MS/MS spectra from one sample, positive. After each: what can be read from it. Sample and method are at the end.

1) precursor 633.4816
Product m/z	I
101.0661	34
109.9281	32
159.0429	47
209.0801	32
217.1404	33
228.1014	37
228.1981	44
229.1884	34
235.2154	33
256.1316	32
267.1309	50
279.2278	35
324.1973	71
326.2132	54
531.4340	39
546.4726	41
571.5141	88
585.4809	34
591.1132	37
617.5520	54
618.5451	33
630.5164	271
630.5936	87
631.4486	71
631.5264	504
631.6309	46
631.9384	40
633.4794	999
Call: Unknown. It comes off at 14.5 min.

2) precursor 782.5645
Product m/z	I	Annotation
86.0961	71	C5H12N+
146.9788	340
147.0510	38
166.0574	39
184.0711	596
185.0760	70
186.0706	42	C6H13NNaO4+
356.9550	51
388.2829	45
447.3118	52
467.2414	45
577.5160	75
579.5447	45
599.4991	225
600.5005	139
601.4941	60
719.4680	38
723.4868	253	C39H73NaO8P+ (C3H9N lost)
724.4835	49	C38H72NNaO8P+ (C4H10 lost)
724.5331	45
726.4813	42
764.1829	43
764.8452	40
779.5258	38
780.5388	78
780.5895	38
780.6298	38
782.5624	999	C42H82NNaO8P+ (precursor)
Call: The ion is C42H82NNaO8P+. Class: Glycerophospholipids. Confidence 0.97. It comes off at 14.5 min.

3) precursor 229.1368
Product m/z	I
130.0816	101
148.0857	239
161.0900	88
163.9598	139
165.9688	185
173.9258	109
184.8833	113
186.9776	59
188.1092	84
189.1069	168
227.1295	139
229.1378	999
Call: Not annotated. It comes off at 14.6 min.

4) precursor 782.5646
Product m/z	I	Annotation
86.0968	66	C5H12N+
124.9975	21
138.1348	14
146.9807	292	C2H5NaO4P+
164.9929	36
184.0716	357
467.2521	22	C23H41NaO6P+
467.3508	16
500.3108	17
577.5156	105
578.5231	41
596.4702	17
599.4984	105
600.5019	46
601.5018	15
643.5240	60
644.5182	29
719.4902	17
723.4868	204	C39H73NaO8P+ (C3H9N lost)
724.3835	19
724.4992	79
764.5242	22
778.5343	46
779.5563	41
779.6141	35
779.7922	20
780.5397	17
782.5636	999	C42H82NNaO8P+ (precursor)
Call: The ion is C42H82NNaO8P+. Class: Glycerophospholipids. Confidence 0.97. It comes off at 14.6 min.

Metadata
Species: Mus musculus
Acquired on: maXis
Preparation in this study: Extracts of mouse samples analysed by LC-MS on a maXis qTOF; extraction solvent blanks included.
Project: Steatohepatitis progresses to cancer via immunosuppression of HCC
Tags: HCC, NAFLD, NASH
Accession: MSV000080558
